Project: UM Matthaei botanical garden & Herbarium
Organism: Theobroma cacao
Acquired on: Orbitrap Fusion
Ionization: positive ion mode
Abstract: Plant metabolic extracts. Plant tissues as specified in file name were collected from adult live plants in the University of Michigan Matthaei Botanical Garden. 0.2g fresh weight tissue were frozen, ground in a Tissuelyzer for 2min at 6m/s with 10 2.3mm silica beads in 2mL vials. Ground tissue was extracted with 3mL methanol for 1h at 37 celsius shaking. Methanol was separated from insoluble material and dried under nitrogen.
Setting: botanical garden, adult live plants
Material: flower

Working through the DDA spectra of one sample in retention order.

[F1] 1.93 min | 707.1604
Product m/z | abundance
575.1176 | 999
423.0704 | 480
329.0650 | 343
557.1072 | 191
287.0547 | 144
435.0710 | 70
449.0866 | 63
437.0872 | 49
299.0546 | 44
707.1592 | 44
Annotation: Ion formula C35H31O16+; adduct and structure open. Confidence 0.93.
Peak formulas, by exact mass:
707.1592 = C35H31O16+ (precursor)
575.1176 = C30H23O12+
557.1072 = C30H21O11+
449.0866 = C24H17O9+
437.0872 = C23H17O9+
435.0710 = C23H15O9+
423.0704 = C22H15O9+
329.0650 = C17H13O7+
299.0546 = C16H11O6+
287.0547 = C15H11O6+

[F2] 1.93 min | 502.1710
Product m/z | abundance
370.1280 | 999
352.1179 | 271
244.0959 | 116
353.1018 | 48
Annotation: Best ion formula, uncertain: C25H28NO10+. Confidence 0.71.
Peak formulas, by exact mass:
370.1280 = C20H20NO6+
353.1018 = C20H17O6+
352.1179 = C20H18NO5+
244.0959 = C14H14NO3+

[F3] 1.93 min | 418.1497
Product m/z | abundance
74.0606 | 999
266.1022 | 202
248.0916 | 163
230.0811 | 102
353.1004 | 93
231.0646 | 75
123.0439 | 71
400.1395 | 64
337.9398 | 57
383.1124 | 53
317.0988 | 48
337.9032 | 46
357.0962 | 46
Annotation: Likely formula C21H23NO8 ([M+H]+, ion C21H24NO8+). Class: Flavonoids. Confidence 0.79.
Peak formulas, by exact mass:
400.1395 = C21H22NO7+
383.1124 = C21H19O7+
357.0962 = C19H17O7+
266.1022 = C13H16NO5+
248.0916 = C13H14NO4+
231.0646 = C13H11O4+
230.0811 = C13H12NO3+
123.0439 = C7H7O2+
74.0606 = C3H8NO+

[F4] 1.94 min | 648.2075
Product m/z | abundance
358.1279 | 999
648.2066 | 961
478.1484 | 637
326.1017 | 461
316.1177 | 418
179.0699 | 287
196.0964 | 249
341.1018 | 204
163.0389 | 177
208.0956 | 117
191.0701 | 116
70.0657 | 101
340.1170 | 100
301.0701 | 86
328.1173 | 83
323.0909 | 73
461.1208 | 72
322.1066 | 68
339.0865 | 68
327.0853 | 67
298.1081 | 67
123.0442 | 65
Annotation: Likely formula C34H33NO12 ([M+H]+, ion C34H34NO12+). Confidence 0.94.
Peak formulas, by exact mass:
648.2066 = C34H34NO12+ (precursor)
478.1484 = C26H24NO8+
358.1279 = C19H20NO6+
341.1018 = C19H17O6+
340.1170 = C19H18NO5+
339.0865 = C19H15O6+
328.1173 = C18H18NO5+
327.0853 = C18H15O6+
326.1017 = C18H16NO5+
323.0909 = C19H15O5+
322.1066 = C19H16NO4+
316.1177 = C17H18NO5+
301.0701 = C16H13O6+
298.1081 = C17H16NO4+
196.0964 = C10H14NO3+
191.0701 = C11H11O3+
179.0699 = C10H11O3+
163.0389 = C9H7O3+
123.0442 = C7H7O2+
70.0657 = C4H8N+

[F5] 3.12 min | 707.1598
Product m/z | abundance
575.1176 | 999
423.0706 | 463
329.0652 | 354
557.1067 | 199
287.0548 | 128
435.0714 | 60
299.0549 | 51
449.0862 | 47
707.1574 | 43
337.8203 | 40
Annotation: Ion formula C35H31O16+; adduct and structure open. Confidence 0.93.
Peak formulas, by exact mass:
707.1574 = C35H31O16+ (precursor)
575.1176 = C30H23O12+
557.1067 = C30H21O11+
449.0862 = C24H17O9+
435.0714 = C23H15O9+
423.0706 = C22H15O9+
329.0652 = C17H13O7+
299.0549 = C16H11O6+
287.0548 = C15H11O6+

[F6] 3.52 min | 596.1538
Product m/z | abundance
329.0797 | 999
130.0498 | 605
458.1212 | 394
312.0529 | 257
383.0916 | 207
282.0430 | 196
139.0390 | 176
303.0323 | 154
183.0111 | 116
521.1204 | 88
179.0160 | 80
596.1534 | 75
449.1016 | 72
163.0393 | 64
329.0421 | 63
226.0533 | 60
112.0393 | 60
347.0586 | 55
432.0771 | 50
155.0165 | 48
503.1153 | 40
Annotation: Likely formula C25H29N3O12S ([M+H]+, ion C25H30N3O12S+). Class: Carboxylic acids and derivatives. Confidence 0.96.
Structure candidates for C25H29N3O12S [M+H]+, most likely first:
NC(CCC(=O)NC(CSc1cc(C2Oc3cc(O)cc(O)c3CC2O)cc(O)c1O)C(=O)NCC(=O)O)C(=O)O (in silico) 8%
NC(CCC(=O)NC(CSc1c(C2Oc3cc(O)cc(O)c3CC2O)ccc(O)c1O)C(=O)NCC(=O)O)C(=O)O (in silico) 7%
none of these 85%
Peak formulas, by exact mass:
596.1534 = C25H30N3O12S+ (precursor)
521.1204 = C23H25N2O10S+
449.1016 = C20H21N2O8S+
347.0586 = C17H15O6S+
329.0797 = C13H17N2O6S+
329.0421 = C15H9N2O7+
312.0529 = C13H14NO6S+
226.0533 = C10H12NO3S+
183.0111 = C8H7O3S+
179.0160 = C9H7O2S+
163.0393 = C9H7O3+
155.0165 = C7H7O2S+
139.0390 = C7H7O3+
130.0498 = C5H8NO3+
112.0393 = C5H6NO2+

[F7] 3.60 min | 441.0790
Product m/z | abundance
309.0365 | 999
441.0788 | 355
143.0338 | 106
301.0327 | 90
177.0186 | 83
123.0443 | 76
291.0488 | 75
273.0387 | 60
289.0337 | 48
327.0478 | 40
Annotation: Likely formula C20H18O10 ([M+Na]+, ion C20H18NaO10+). Confidence 0.93.
Peak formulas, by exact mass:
441.0788 = C20H18NaO10+ (precursor)
327.0478 = C15H12NaO7+
309.0365 = C15H10NaO6+
301.0327 = C13H10NaO7+
289.0337 = C14H9O7+
177.0186 = C9H5O4+
143.0338 = C6H7O4+
123.0443 = C7H7O2+

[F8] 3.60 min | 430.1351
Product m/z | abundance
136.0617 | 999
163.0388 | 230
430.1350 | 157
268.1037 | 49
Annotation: Likely formula C19H19N5O7 ([M+H]+, ion C19H20N5O7+). Class: Purine nucleosides. Confidence 1.00.
Structure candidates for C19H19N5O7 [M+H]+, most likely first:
Nc1ncnc2c1ncn2C1OC(COC(=O)C=Cc2ccc(O)c(O)c2)C(O)C1O (in silico) 23%
none of these 77%
Peak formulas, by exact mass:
430.1350 = C19H20N5O7+ (precursor)
268.1037 = C10H14N5O4+
163.0388 = C9H7O3+
136.0617 = C5H6N5+

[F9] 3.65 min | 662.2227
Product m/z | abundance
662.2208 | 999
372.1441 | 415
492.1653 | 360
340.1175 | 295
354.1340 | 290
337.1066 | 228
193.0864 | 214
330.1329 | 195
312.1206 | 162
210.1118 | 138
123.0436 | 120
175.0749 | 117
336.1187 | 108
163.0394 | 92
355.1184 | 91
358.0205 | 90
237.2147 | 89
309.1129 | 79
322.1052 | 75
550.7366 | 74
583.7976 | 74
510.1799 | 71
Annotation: Likely formula C35H35NO12 ([M+H]+, ion C35H36NO12+). Confidence 0.91.
Peak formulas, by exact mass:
662.2208 = C35H36NO12+ (precursor)
492.1653 = C27H26NO8+
372.1441 = C20H22NO6+
355.1184 = C20H19O6+
354.1340 = C20H20NO5+
340.1175 = C19H18NO5+
337.1066 = C20H17O5+
330.1329 = C18H20NO5+
322.1052 = C16H18O7+•
312.1206 = C15H20O7+•
309.1129 = C19H17O4+
210.1118 = C11H16NO3+
193.0864 = C11H13O3+
175.0749 = C11H11O2+
163.0394 = C9H7O3+
123.0436 = C7H7O2+

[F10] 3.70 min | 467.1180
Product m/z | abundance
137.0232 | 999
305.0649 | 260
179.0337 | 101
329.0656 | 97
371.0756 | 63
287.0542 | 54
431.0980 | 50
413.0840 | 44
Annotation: Likely formula C21H22O12 ([M+H]+, ion C21H23O12+). Confidence 0.94.
Peak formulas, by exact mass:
431.0980 = C21H19O10+
371.0756 = C19H15O8+
329.0656 = C17H13O7+
305.0649 = C15H13O7+
287.0542 = C15H11O6+
179.0337 = C9H7O4+
137.0232 = C7H5O3+

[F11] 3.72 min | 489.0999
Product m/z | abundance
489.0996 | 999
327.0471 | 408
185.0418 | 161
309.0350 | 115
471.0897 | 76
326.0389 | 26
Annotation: Likely formula C21H22O12 ([M+Na]+, ion C21H22NaO12+). Confidence 0.99.
Peak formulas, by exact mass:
489.0996 = C21H22NaO12+ (precursor)
471.0897 = C21H20NaO11+
327.0471 = C15H12NaO7+
185.0418 = C6H10NaO5+

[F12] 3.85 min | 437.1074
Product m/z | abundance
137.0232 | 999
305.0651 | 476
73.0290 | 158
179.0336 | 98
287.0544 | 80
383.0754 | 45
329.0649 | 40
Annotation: Likely formula C20H20O11 ([M+H]+, ion C20H21O11+). Confidence 0.98.
Structure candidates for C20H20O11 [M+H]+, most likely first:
Oc1cc(O)c2c(c1)OC(c1cc(O)c(O)c(O)c1)C(OC1OCC(O)C(O)C1O)=C2 6%
O=C1c2ccc(O)cc2OC(c2cc(O)c(O)c(O)c2)C1OC1OCC(O)C(O)C1O (in silico) 6%
none of these 88%
Peak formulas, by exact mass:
383.0754 = C20H15O8+
329.0649 = C17H13O7+
305.0651 = C15H13O7+
287.0544 = C15H11O6+
179.0336 = C9H7O4+
137.0232 = C7H5O3+
73.0290 = C3H5O2+
